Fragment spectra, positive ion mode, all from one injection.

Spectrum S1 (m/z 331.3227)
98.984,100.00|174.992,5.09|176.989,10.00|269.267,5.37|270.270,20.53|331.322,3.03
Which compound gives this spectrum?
No confident match or formula. Retention time: 557 s.

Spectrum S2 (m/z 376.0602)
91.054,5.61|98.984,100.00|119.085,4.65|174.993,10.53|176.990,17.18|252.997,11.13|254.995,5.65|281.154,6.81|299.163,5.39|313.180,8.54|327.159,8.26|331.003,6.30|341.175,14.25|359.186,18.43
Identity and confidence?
Not annotated. Retention time: 558 s.

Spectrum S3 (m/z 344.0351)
98.984,100.00|139.076,3.94|156.102,5.01|174.113,3.39|174.992,30.88|201.112,4.24|251.000,15.86|327.009,4.32 <C9H19Cl3O4P+ loss of NH3>
Identity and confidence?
C9H22Cl3NO4P+; most likely C9H18Cl3O4P as [M+NH4]+. No structure assigned. Likely class: Organic phosphoric acids and derivatives. (p = 0.96). Retention time: 559 s.
Structure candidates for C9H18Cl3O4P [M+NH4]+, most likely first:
- 0.30 Tris(1-chloro-2-propyl)phosphate, CC(CCl)OP(=O)(OC(C)CCl)OC(C)CCl
- 0.07 Tris(3-chloropropyl) phosphate, O=P(OCCCCl)(OCCCCl)OCCCCl
- 0.05 Tris(2-chloropropyl) phosphate, CC(Cl)COP(=O)(OCC(C)Cl)OCC(C)Cl
- 0.04 bis(1-chloropropan-2-yl) 2-chloropropyl phosphate, CC(Cl)COP(=O)(OC(C)CCl)OC(C)CCl
- 0.54 other

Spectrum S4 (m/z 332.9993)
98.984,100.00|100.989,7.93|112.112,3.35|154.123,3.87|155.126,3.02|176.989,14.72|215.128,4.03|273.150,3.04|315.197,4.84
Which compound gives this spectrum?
No confident match or formula. Retention time: 559 s.

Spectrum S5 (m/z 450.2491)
133.102,17.14 <C10H13+>|135.081,65.87 <C9H11O+>|161.096,16.89 <C11H13O+>|179.107,100.00 <C11H15O2+>|207.102,50.49 <C12H15O3+>|223.132,30.40|251.127,24.18|355.191,25.29 <C22H27O4+ loss of C2H9NO3>|383.183,18.32|387.217,17.57 <C23H31O5+ loss of CH5NO2>|401.198,28.98|415.206,25.00|415.251,16.82|433.221,27.88
Best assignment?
C24H36NO7+; most likely C24H32O7 as [M+NH4]+. No structure assigned. (p = 0.94). Retention time: 561 s.

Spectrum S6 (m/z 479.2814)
107.086,3.66|183.092,20.61 <C12H11N2+>|211.087,29.96 <C13H11N2O+>|225.139,100.00 <C15H17N2+>|253.134,13.94 <C16H17N2O+>|436.226,9.95|479.279,4.41 <C31H35N4O+ (precursor)>
Identity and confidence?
C31H35N4O+; most likely C31H34N4O as [M+H]+. No structure assigned. Likely class: Benzene and substituted derivatives. (p = 0.93). Retention time: 564 s.

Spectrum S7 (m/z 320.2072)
83.086,32.40 <C6H11+>|111.044,86.08 <C6H7O2+>|111.081,41.77 <C7H11O+>|115.075,100.00 <C6H11O2+>|129.055,27.91 <C6H9O3+ loss of C9H21NO3>|143.070,91.36 <C7H11O3+ loss of C8H19NO3>|143.107,82.03 <C8H15O2+ loss of C7H15NO4>|161.081,89.36 <C7H13O4+ loss of C8H17NO2>|243.139,24.48|257.154,52.29|285.149,29.47|285.185,39.79|303.159,41.11|303.195,44.95
Identity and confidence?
C15H30NO6+; most likely C15H26O6 as [M+NH4]+. No structure assigned. (p = 0.93). Retention time: 570 s.

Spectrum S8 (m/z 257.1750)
81.070,11.66 <C6H9+ loss of C8H16O4>|95.086,18.69 <C7H11+ loss of C7H14O4>|105.070,7.25 <C8H9+ loss of C6H16O4>|119.086,12.26 <C9H11+ loss of C5H14O4>|123.081,9.31 <C8H11O+ loss of C6H14O3>|133.101,11.11 <C10H13+ loss of C4H12O4>|137.133,9.13 <C10H17+ loss of C4H8O4>|161.133,58.30 <C12H17+ loss of C2H8O4>|171.117,13.99 <C13H15+ loss of CH10O4>|179.143,34.35 <C12H19O+ loss of C2H6O3>|189.128,23.03 <C13H17O+ loss of CH8O3>|207.138,16.83 <C13H19O2+ loss of CH6O2>|225.149,17.20 <C13H21O3+ loss of CH4O>|243.159,100.00 <C13H23O4+ loss of CH2>
What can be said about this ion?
The ion is C14H25O4+. (p = 1.00). Retention time: 570 s.

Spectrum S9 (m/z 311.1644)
81.070,3.38|95.086,4.99 <C7H11+>|109.101,3.32|121.101,3.21|195.138,4.11 <C12H19O2+ loss of C8H4O>|209.114,3.64|209.135,4.35|233.133,3.08|237.128,100.00 <C17H17O+ loss of C3H6O2>|251.144,6.63 <C18H19O+ loss of C2H4O2>|279.138,32.57 <C19H19O2+ loss of CH4O>|293.154,4.02 <C20H21O2+ loss of H2O>|296.141,3.96|311.165,40.99 <C20H23O3+ (precursor)>
Which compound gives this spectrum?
The ion is C20H23O3+. (p = 1.00). Retention time: 573 s.

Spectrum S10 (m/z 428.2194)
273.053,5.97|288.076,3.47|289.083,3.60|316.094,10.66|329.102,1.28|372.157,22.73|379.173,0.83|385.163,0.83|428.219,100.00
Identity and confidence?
No confident match or formula. Retention time: 575 s.

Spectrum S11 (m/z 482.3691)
81.070,11.99 <C6H9+>|97.065,8.11 <C6H9O+>|99.081,28.66 <C6H11O+>|101.096,8.64 <C6H13O+>|115.076,37.65 <C6H11O2+>|117.091,14.32 <C6H13O2+>|157.123,100.00 <C9H17O2+>|175.133,7.75 <C9H19O3+>|184.074,18.24 <C9H12O4+•>|215.165,7.55 <C12H23O3+>|233.175,4.03 <C12H25O4+>|465.343,5.51 <C24H49O8+ loss of NH3>
Annotation?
C24H52NO8+; most likely C24H48O8 as [M+NH4]+. No structure assigned. (p = 0.98). Retention time: 576 s.
Structure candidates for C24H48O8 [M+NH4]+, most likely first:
- 0.16 C=CCOCC(C)OCC(C)OCC(C)OCC(C)OCC(C)OCC(C)OCC(C)O (in silico)
- 0.05 1,5,9,13,17,21,25,29-octaoxacyclodotriacontane, C1COCCCOCCCOCCCOCCCOCCCOCCCOCCCOC1
- 0.05 CCC(C)(C)C(=O)OCCCOCCCOCCCOCCCOCCCOCCCO
- 0.74 other

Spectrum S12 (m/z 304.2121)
81.070,8.01 <C6H9+>|111.044,18.18 <C6H7O2+ loss of C9H23NO3>|123.117,5.87 <C9H15+ loss of C6H15NO5>|145.101,5.45 <C11H13+ loss of C4H17NO5>|149.133,6.56 <C11H17+ loss of C4H13NO5>|159.117,7.10 <C12H15+ loss of C3H15NO5>|167.143,30.62 <C11H19O+ loss of C4H11NO4>|177.128,9.35 <C12H17O+ loss of C3H13NO4>|187.112,5.46 <C13H15O+ loss of C2H15NO4>|195.138,18.99 <C12H19O2+ loss of C3H11NO3>|205.123,16.00 <C13H17O2+ loss of C2H13NO3>|223.133,40.92 <C13H19O3+ loss of C2H11NO2>|241.144,100.00 <C13H21O4+ loss of C2H9NO>|255.159,32.52 <C14H23O4+ loss of CH7NO>
What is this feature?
The ion is C15H30NO5+. (p = 1.00). Retention time: 576 s.

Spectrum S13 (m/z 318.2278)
81.070,16.32 <C6H9+>|95.086,16.16 <C7H11+>|125.060,9.99 <C7H9O2+ loss of C9H23NO3>|131.086,9.83 <C10H11+ loss of C6H21NO5>|149.133,12.08 <C11H17+ loss of C5H15NO5>|173.133,87.99 <C13H17+ loss of C3H15NO5>|175.148,10.09 <C13H19+ loss of C3H13NO5>|191.143,98.24 <C13H19O+ loss of C3H13NO4>|219.138,11.18 <C14H19O2+ loss of C2H13NO3>|223.170,100.00 <C14H23O2+ loss of C2H9NO3>|237.148,11.42 <C14H21O3+ loss of C2H11NO2>|251.165,9.84 <C15H23O3+ loss of CH9NO2>|269.176,12.93 <C15H25O4+ loss of CH7NO>|283.169,9.66
Identity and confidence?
The ion is C16H32NO5+. (p = 1.00). Retention time: 578 s.

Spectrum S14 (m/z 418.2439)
83.049,4.82 <C5H7O+>|101.060,9.30 <C5H9O2+>|111.044,25.29 <C6H7O2+>|129.055,13.20 <C6H9O3+>|147.065,4.99 <C6H11O4+>|183.102,6.18 <C10H15O3+>|201.112,61.38 <C10H17O4+>|255.159,5.32 <C14H23O4+ loss of C6H13NO4>|273.170,6.44 <C14H25O5+ loss of C6H11NO3>|401.218,100.00 <C20H33O8+ loss of NH3>
Which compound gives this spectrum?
The ion is C20H36NO8+. (p = 1.00). Retention time: 580 s.

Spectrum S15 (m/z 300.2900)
85.101,1.77 <C6H13+>|89.060,1.14|95.086,1.58 <C7H11+>|104.071,18.33 <C4H10NO2+ loss of C14H28>|109.101,1.16 <C8H13+ loss of C10H25NO2>|121.101,1.24 <C9H13+ loss of C9H25NO2>|130.159,1.52 <C8H20N+ loss of C10H18O2>|233.154,2.34|251.165,1.33|259.284,1.47|265.181,1.15|265.217,1.48|282.243,2.45|300.291,100.00 <C18H38NO2+ (precursor)>
What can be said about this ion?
The ion is C18H38NO2+. (p = 0.97). Retention time: 581 s.

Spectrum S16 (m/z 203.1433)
95.086,2.77 <C7H11+ loss of C7H8O>|105.070,3.05 <C8H9+ loss of C6H10O>|119.086,6.34 <C9H11+ loss of C5H8O>|121.065,5.48 <C8H9O+ loss of C6H10>|131.086,7.15 <C10H11+ loss of C4H8O>|133.101,5.32 <C10H13+ loss of C4H6O>|143.086,8.47 <C11H11+ loss of C3H8O>|147.080,6.09 <C10H11O+ loss of C4H8>|157.102,4.74 <C12H13+ loss of C2H6O>|161.096,14.55 <C11H13O+ loss of C3H6>|161.133,8.95 <C12H17+ loss of C2H2O>|175.112,4.57 <C12H15O+ loss of C2H4>|185.133,7.34 <C14H17+ loss of H2O>|203.143,100.00 <C14H19O+ (precursor)>
Which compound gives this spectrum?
The ion is C14H19O+. May be an in-source fragment. (p = 1.00). Retention time: 585 s.

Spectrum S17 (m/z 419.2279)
81.070,11.88 <C6H9+>|95.086,16.78 <C7H11+>|105.070,10.54 <C8H9+>|107.086,13.06 <C8H11+>|115.075,34.08 <C6H11O2+>|119.086,10.94 <C9H11+>|121.101,11.21 <C9H13+>|129.018,100.00 <C5H5O4+>|139.003,14.39|145.101,12.34 <C11H13+>|149.024,13.64 <C8H5O3+>|157.013,15.33 <C6H5O5+>|173.096,10.61 <C12H13O+>|185.081,47.46 <C9H13O4+>
Identity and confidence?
C20H35O9+; most likely C20H34O9 as [M+H]+. No structure assigned. Likely class: Carboxylic acids and derivatives. (p = 0.91). Retention time: 588 s.
Structure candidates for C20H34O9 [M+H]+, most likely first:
- 0.09 CCCCOC(=O)COC(=O)CC(O)(CC(=O)OCCCC)C(=O)OCCCC
- 0.07 CCCCOC(=O)COC(=O)C(O)(CC(=O)OCCCC)CC(=O)OCCCC
- 0.84 other

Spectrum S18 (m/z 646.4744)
85.101,16.98 <C6H13+>|87.044,9.25 <C4H7O2+>|89.060,100.00 <C4H9O2+>|117.091,9.13 <C6H13O2+>|133.086,52.15 <C6H13O3+>|177.112,15.75 <C8H17O4+>|215.201,5.96 <C13H27O2+>|221.139,3.70 <C10H21O5+>|259.227,4.13 <C15H31O3+>|629.445,3.81|646.478,3.08 <C31H68NO12+ (precursor)>
Best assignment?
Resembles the [M+NH4]+ spectrum of Polidocanol (CCCCCCCCCCCCOCCOCCOCCOCCOCCOCCOCCOCCOCCO, m/z 600.4681); the precursor differs by +CH2O2. 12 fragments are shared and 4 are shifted. That gives C31H64O12 ([M+NH4]+). The link is tentative. Retention time: 590 s.

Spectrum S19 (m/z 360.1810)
93.070,26.12 <C7H9+>|95.086,50.78 <C7H11+>|107.086,28.17 <C8H11+>|109.101,30.62 <C8H13+>|115.075,100.00 <C6H11O2+>|121.102,28.91 <C9H13+>|133.101,34.11 <C10H13+>|149.060,88.87 <C9H9O2+>|283.134,27.86 <C18H19O3+ loss of C2H7NO2>|283.169,38.94 <C19H23O2+ loss of CH3NO3>|297.185,55.27|325.180,47.46|343.190,91.06|360.185,35.57 <C20H26NO5+ (precursor)>
Annotation?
The ion is C20H26NO5+. (p = 0.93). Retention time: 591 s.

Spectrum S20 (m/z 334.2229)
97.101,39.14 <C7H13+>|111.044,100.00 <C6H7O2+>|115.076,73.88 <C6H11O2+>|125.096,66.85 <C8H13O+>|129.055,39.67 <C6H9O3+>|129.091,36.60 <C7H13O2+>|143.070,73.93 <C7H11O3+ loss of C9H21NO3>|149.060,72.07 <C9H9O2+ loss of C7H23NO4>|150.063,64.79|151.065,44.90|157.123,44.73 <C9H17O2+ loss of C7H15NO4>|161.081,63.18 <C7H13O4+ loss of C9H19NO2>|199.133,37.08 <C11H19O3+ loss of C5H13NO3>|299.201,50.29
Which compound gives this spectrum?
C16H32NO6+; most likely C16H28O6 as [M+NH4]+. No structure assigned. Likely class: Fatty Acyls. (p = 0.95). Retention time: 591 s.

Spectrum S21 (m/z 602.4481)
81.070,3.66|85.101,16.24 <C6H13+>|87.044,9.19 <C4H7O2+>|89.060,100.00 <C4H9O2+>|95.049,3.57|117.091,7.26 <C6H13O2+>|131.071,3.90|133.086,55.27 <C6H13O3+>|177.113,15.30 <C8H17O4+>|215.201,7.18 <C13H27O2+>|221.138,3.45|259.227,5.01 <C15H31O3+>|459.278,3.63|585.421,4.33 <C29H61O11+ loss of NH3>
Identity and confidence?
C29H64NO11+; most likely C29H60O11 as [M+NH4]+. No structure assigned. Likely class: Organooxygen compounds. (p = 0.95). Retention time: 592 s.
Structure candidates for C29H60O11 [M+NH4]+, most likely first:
- 0.49 CCCCCCCCCOCCOCCOCCOCCOCCOCCOCCOCCOCCOCCO
- 0.51 other

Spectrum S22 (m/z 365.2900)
85.101,20.58 <C6H13+>|89.060,100.00 <C4H9O2+>|133.086,41.11 <C6H13O3+>|177.112,6.19 <C8H17O4+ loss of C11H24O2>|215.201,3.19|239.149,9.66 <C10H23O6+ loss of C9H18>|365.293,3.11 <C19H41O6+ (precursor)>
Annotation?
The ion is C19H41O6+. Likely class: Organooxygen compounds. (p = 1.00). Retention time: 593 s.

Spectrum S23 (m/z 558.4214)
81.070,12.13 <C6H9+>|85.101,17.44 <C6H13+>|89.060,100.00 <C4H9O2+>|93.070,9.31 <C7H9+>|95.086,9.21 <C7H11+>|97.065,9.92 <C6H9O+>|107.086,11.68 <C8H11+>|117.091,9.19 <C6H13O2+>|119.086,12.51 <C9H11+>|121.101,9.95 <C9H13+>|133.086,56.74 <C6H13O3+>|135.081,9.16 <C9H11O+>|157.101,9.04 <C12H13+>|177.112,19.24 <C8H17O4+>
Which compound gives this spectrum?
C27H60NO10+; most likely C27H56O10 as [M+NH4]+. No structure assigned. Likely class: Organooxygen compounds. (p = 0.96). Retention time: 593 s.
Structure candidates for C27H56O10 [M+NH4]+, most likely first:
- 0.19 CCCCCCCCCOCCOCCOCCOCCOCCOCCOCCOCCOCCO
- 0.81 other

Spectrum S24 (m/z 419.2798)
81.070,3.51 <C6H9+>|85.065,3.48 <C5H9O+>|95.085,4.70 <C7H11+>|97.101,4.09 <C7H13+>|107.086,4.06 <C8H11+>|121.101,3.28 <C9H13+>|125.096,4.85 <C8H13O+>|135.081,3.57 <C9H11O+>|137.096,4.27 <C9H13O+>|179.107,3.90 <C11H15O2+>|181.122,28.86 <C11H17O2+>|209.117,37.96 <C12H17O3+>|321.170,5.33 <C18H25O5+ loss of C7H14>|419.281,100.00 <C25H39O5+ (precursor)>
What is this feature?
The ion is C25H39O5+. Likely class: Prenol lipids. (p = 1.00). Retention time: 596 s.

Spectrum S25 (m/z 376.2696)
81.070,20.43 <C6H9+>|83.049,18.26 <C5H7O+>|101.060,23.54 <C5H9O2+>|107.086,15.86 <C8H11+>|111.044,100.00 <C6H7O2+>|115.076,41.85 <C6H11O2+>|129.055,43.85 <C6H9O3+>|139.003,35.79|143.070,76.66 <C7H11O3+>|157.014,59.77 <C6H5O5+>|161.081,49.78 <C7H13O4+>|163.148,19.36 <C12H19+>|313.217,18.16|359.217,16.88
Identity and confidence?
C19H38NO6+; most likely C19H34O6 as [M+NH4]+. No structure assigned. Likely class: Fatty Acyls. (p = 0.94). Retention time: 605 s.

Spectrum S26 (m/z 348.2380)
83.049,22.51 <C5H7O+>|101.060,21.41 <C5H9O2+>|111.044,100.00 <C6H7O2+>|115.076,47.51 <C6H11O2+>|121.101,16.75 <C9H13+>|129.055,51.71 <C6H9O3+>|129.091,17.93 <C7H13O2+>|139.112,60.30 <C9H15O+>|143.070,72.66 <C7H11O3+>|147.065,14.34 <C6H11O4+>|161.081,68.26 <C7H13O4+ loss of C10H21NO2>|171.138,41.41 <C10H19O2+ loss of C7H15NO4>|267.159,18.51 <C15H23O4+ loss of C2H11NO2>|317.197,26.90 <C16H29O6+ loss of CH5N>
Which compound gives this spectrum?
C17H34NO6+; most likely C17H30O6 as [M+NH4]+. No structure assigned. (p = 0.98). Retention time: 606 s.

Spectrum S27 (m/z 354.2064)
81.070,6.02 <C6H9+>|95.086,5.42 <C7H11+>|103.075,5.71 <C5H11O2+>|109.101,3.59 <C8H13+>|119.086,5.21 <C9H11+>|254.117,4.21 <C16H16NO2+ loss of C6H12O>|266.118,7.08 <C17H16NO2+ loss of C5H12O>|281.117,4.70 <C18H17O3+ loss of C4H11N>|294.151,3.73|305.174,4.25|308.202,10.05 <C21H26NO+ loss of CH2O2>|336.197,46.48 <C22H26NO2+ loss of H2O>|337.179,5.28|354.207,100.00 <C22H28NO3+ (precursor)>
What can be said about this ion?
The ion is C22H28NO3+. (p = 1.00). Retention time: 608 s.

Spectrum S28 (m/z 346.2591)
81.070,31.79 <C6H9+>|95.086,37.11 <C7H11+>|107.086,24.63 <C8H11+>|109.101,25.24 <C8H13+>|121.101,25.81 <C9H13+>|135.117,33.86 <C10H15+>|145.101,17.57 <C11H13+>|163.076,21.28 <C10H11O2+ loss of C8H25NO3>|201.164,94.78 <C15H21+ loss of C3H15NO5>|203.180,17.91 <C15H23+ loss of C3H13NO5>|211.087,29.05|219.175,98.68 <C15H23O+ loss of C3H13NO4>|251.201,100.00 <C16H27O2+ loss of C2H9NO3>|265.180,15.53 <C16H25O3+ loss of C2H11NO2>
Best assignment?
C18H36NO5+; most likely C18H32O5 as [M+NH4]+. No structure assigned. (p = 0.96). Retention time: 610 s.

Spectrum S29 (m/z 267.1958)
81.070,30.49 <C6H9+ loss of C10H18O3>|93.070,79.10 <C7H9+ loss of C9H18O3>|98.984,47.39|107.086,44.63 <C8H11+ loss of C8H16O3>|133.101,25.49 <C10H13+ loss of C6H14O3>|135.117,44.41 <C10H15+ loss of C6H12O3>|149.133,30.62 <C11H17+ loss of C5H10O3>|153.091,100.00 <C9H13O2+ loss of C7H14O>|175.148,40.26 <C13H19+ loss of C3H8O3>|177.128,30.10 <C12H17O+ loss of C4H10O2>|189.164,39.89 <C14H21+ loss of C2H6O3>|207.175,29.37 <C14H23O+ loss of C2H4O2>|209.154,33.98 <C13H21O2+ loss of C3H6O>|235.170,28.30 <C15H23O2+ loss of CH4O>
Identity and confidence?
The ion is C16H27O3+. (p = 1.00). Retention time: 616 s.
Structure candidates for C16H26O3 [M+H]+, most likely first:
- 0.16 COC(=O)C=C(C)CCC=C(C)CCC1OC1(C)C
- 0.84 other

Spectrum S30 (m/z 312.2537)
95.085,34.48 <C7H11+>|98.985,89.55|107.086,33.95 <C8H11+>|109.101,100.00 <C8H13+>|119.086,19.60 <C9H11+ loss of C9H23NO3>|121.101,20.45 <C9H13+ loss of C9H21NO3>|137.096,63.44 <C9H13O+ loss of C9H21NO2>|235.169,25.85 <C15H23O2+ loss of C3H11NO>|252.144,23.65|263.166,24.47|267.173,23.75|277.217,49.20 <C18H29O2+ loss of H2O + NH3>|295.194,20.43|295.226,35.99 <C18H31O3+ loss of NH3>
Best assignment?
The ion is C18H34NO3+. (p = 0.97). Retention time: 617 s.

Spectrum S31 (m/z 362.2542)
83.049,15.49 <C5H7O+>|97.065,11.44 <C6H9O+>|101.060,19.87 <C5H9O2+>|111.044,100.00 <C6H7O2+>|115.075,41.67 <C6H11O2+>|129.055,41.80 <C6H9O3+>|135.117,21.67 <C10H15+>|143.070,57.03 <C7H11O3+>|147.065,12.04 <C6H11O4+>|153.128,37.67 <C10H17O+>|161.081,43.48 <C7H13O4+>|185.154,23.88 <C11H21O2+ loss of C7H15NO4>|281.175,14.37 <C16H25O4+ loss of C2H11NO2>|331.212,15.34 <C17H31O6+ loss of CH5N>
Identity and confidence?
The ion is C18H36NO6+. (p = 1.00). Retention time: 618 s.

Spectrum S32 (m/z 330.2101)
91.054,9.22 <C7H7+>|102.092,9.01 <C5H12NO+>|127.058,7.15 <C7H11S+>|135.117,12.45 <C10H15+ loss of C7H17NO3S>|149.024,4.28|169.105,100.00 <C10H17S+ loss of C7H15NO3>|186.131,15.73 <C10H20NS+ loss of C7H12O3>|215.110,4.55 <C11H19O2S+ loss of C6H13NO>|229.126,46.36 <C12H21O2S+ loss of C5H11NO>|246.153,22.13 <C12H24NO2S+ loss of C5H8O>|263.201,5.84 <C17H27O2+ loss of H5NOS>|269.267,4.25|270.189,29.10 <C15H28NOS+ loss of C2H4O2>|330.213,6.88 <C17H32NO3S+ (precursor)>
Which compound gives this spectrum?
C17H32NO3S+; most likely C17H31NO3S as [M+H]+. No structure assigned. Likely class: Carboxylic acids and derivatives. (p = 0.90). Retention time: 625 s.

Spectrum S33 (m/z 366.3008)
81.070,13.84 <C6H9+>|85.065,13.07 <C5H9O+>|85.101,7.40 <C6H13+>|89.060,15.32|95.086,14.65 <C7H11+>|109.101,11.41 <C8H13+>|117.055,17.99 <C5H9O3+>|179.143,9.20 <C12H19O+ loss of C10H21NO2>|195.123,7.89|303.268,25.20 <C21H35O+ loss of CH5NO2>|321.281,10.69|331.264,21.63 <C22H35O2+ loss of H2O + NH3>|349.274,100.00 <C22H37O3+ loss of NH3>|366.302,17.04 <C22H40NO3+ (precursor)>
What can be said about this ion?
The ion is C22H40NO3+. (p = 1.00). Retention time: 625 s.

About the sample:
Source given for the study: Ocean Environmental Samples
Instrument: Q Exactive
Method: Q Exactive
Data set: 220420 EcoHABMBARI0421 EnvMetabOrbi
